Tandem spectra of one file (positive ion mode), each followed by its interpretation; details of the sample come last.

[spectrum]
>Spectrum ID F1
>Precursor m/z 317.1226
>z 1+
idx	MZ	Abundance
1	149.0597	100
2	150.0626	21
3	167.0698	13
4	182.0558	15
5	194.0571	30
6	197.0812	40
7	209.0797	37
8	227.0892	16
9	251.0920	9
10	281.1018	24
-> Assigned ions: 197.0812 C10H13O4+, 149.0597 C9H9O2+. Ion formula C14H21O8+; adduct and structure open. May be an in-source fragment. (p = 0.98). Retention time: 2.1 min.

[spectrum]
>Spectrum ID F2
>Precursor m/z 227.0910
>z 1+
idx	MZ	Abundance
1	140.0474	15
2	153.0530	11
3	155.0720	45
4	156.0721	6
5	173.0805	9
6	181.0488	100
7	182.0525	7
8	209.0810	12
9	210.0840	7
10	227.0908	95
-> Ion C11H15O5+, likely [M+H]+ of C11H14O5; structure open. Likely class: Organooxygen compounds. (p = 0.95). Retention time: 2.2 min.
Candidates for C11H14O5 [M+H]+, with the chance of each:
- COc1cc(C(=O)CCO)cc(OC)c1O, p=33%
- 3-hydroxy-1-(2-hydroxy-4,5-dimethoxyphenyl)propan-1-one, COc1cc(O)c(C(=O)CCO)cc1OC, p=15%
- 3-hydroxy-1-(3-hydroxy-4,5-dimethoxyphenyl)propan-1-one, COc1cc(C(=O)CCO)cc(O)c1OC, p=6%
- 3-hydroxy-1-(2-hydroxy-4,6-dimethoxyphenyl)propan-1-one, COc1cc(O)c(C(=O)CCO)c(OC)c1, p=3%
- not listed, p=43%

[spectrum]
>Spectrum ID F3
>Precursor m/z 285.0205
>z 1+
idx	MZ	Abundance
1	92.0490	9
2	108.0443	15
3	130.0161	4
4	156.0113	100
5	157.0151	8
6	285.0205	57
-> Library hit: Sulfachloropyridazine; C10H9ClN4O2S; [M+H]+; c1(NS(=O)(=O)c2ccc(N)cc2)ccc(Cl)nn1. Alternative with the same formula: Sulfaclozine (Nc1ccc(S(=O)(=O)Nc2cncc(Cl)n2)cc1). Class: Benzene and substituted derivatives. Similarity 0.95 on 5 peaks. Retention time: 2.6 min.

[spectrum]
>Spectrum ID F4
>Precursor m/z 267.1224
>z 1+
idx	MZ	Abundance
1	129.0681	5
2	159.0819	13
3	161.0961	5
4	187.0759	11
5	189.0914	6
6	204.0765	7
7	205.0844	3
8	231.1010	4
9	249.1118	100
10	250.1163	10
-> Assigned ions: 249.1118 C14H17O4+, 189.0914 C12H13O2+, 187.0759 C12H11O2+, 161.0961 C11H13O+. Ion C14H19O5+, likely [M+H]+ of C14H18O5; structure open. (p = 0.93). Retention time: 2.7 min.

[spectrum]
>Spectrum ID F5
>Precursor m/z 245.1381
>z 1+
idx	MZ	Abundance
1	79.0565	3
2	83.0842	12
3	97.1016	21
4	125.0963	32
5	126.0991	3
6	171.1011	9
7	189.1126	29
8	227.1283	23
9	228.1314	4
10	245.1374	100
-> Main product ions: 189.1126 C9H17O4+, 125.0963 C8H13O+. Ion formula C12H21O5+; adduct and structure open. (p = 0.99). Retention time: 2.8 min.

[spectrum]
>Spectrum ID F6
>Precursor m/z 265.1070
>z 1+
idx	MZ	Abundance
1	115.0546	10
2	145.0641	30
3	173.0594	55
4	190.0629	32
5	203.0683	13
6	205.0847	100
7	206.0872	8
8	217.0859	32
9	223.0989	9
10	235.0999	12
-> Ion formula C14H17O5+; adduct and structure open. (p = 1.00). Retention time: 2.9 min.
Candidates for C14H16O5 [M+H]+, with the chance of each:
- COC(=O)C=CC=Cc1cc(OC)c(O)c(OC)c1, p=13%
- not listed, p=87%

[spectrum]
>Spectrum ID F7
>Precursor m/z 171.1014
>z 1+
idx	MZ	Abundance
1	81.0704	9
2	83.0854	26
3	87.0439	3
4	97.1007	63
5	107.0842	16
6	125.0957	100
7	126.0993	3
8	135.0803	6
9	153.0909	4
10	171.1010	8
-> Fragment formulas: 125.0957 C8H13O+, 97.1007 C7H13+, 83.0854 C6H11+, 81.0704 C6H9+. Ion formula C9H15O3+; adduct and structure open. (p = 1.00). Retention time: 3.0 min.

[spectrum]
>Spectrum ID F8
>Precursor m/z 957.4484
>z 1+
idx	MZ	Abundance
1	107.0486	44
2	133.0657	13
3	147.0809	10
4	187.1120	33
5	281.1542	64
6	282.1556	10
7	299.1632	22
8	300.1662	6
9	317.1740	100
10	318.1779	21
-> Ion formula C50H69O18+; adduct and structure open. (p = 0.94). Retention time: 3.0 min.
Candidates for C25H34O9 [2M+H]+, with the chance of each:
- OCC1OC(OC(CCc2ccc(O)cc2)CC(O)CCc2ccc(O)cc2)C(O)C(O)C1O, p=30%
- not listed, p=70%

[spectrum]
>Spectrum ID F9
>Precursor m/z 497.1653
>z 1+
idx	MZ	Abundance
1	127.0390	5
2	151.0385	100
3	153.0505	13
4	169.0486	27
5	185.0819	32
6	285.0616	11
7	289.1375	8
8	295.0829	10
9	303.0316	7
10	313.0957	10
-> Fragments: 169.0486 C8H9O4+, 151.0385 C8H7O3+, 127.0390 C6H7O3+. Ion C23H29O12+, likely [M+H]+ of C23H28O12; structure open. (p = 0.95). Retention time: 3.2 min.
Candidates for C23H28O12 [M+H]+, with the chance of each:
- COc1cc(C(=O)OCC2OC(Oc3cc(OC)c(OC)c(OC)c3)C(O)C(O)C2O)ccc1O, p=45%
- not listed, p=55%

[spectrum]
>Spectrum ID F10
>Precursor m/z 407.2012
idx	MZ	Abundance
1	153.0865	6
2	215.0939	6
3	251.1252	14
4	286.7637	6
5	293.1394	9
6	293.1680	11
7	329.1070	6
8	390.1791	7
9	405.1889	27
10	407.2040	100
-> Unknown. Retention time: 3.5 min.

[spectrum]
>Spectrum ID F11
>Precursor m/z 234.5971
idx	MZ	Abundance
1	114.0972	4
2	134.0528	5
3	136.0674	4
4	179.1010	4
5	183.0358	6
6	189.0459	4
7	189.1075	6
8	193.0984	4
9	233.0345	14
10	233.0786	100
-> Not annotated. Retention time: 3.7 min.

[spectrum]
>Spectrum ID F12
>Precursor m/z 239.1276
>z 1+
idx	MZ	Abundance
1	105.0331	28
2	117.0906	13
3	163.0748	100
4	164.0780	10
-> Fragments: 163.0748 C10H11O2+, 105.0331 C7H5O+. Ion C13H19O4+, likely [M+H]+ of C13H18O4; structure open. Likely class: Benzene and substituted derivatives. (p = 1.00). Retention time: 4.0 min.
Candidates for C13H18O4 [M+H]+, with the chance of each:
- 1-(2-hydroxypropoxy)propan-2-yl benzoate, CC(O)COCC(C)OC(=O)c1ccccc1, p=30%
- 3-(3-hydroxypropoxy)propyl benzoate, O=C(OCCCOCCCO)c1ccccc1, p=12%
- 2-(2-hydroxypropoxy)propyl benzoate, CC(O)COC(C)COC(=O)c1ccccc1, p=6%
- 1-(1-hydroxypropan-2-yloxy)propan-2-yl benzoate, CC(CO)OCC(C)OC(=O)c1ccccc1, p=6%
- 2-(1-hydroxypropan-2-yloxy)propyl benzoate, CC(CO)OC(C)COC(=O)c1ccccc1, p=3%
- not listed, p=43%

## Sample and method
Organism: Homo sapiens
Acquired on: maXis
This injection: material: feces
Project: Danone fermentation study
Accession: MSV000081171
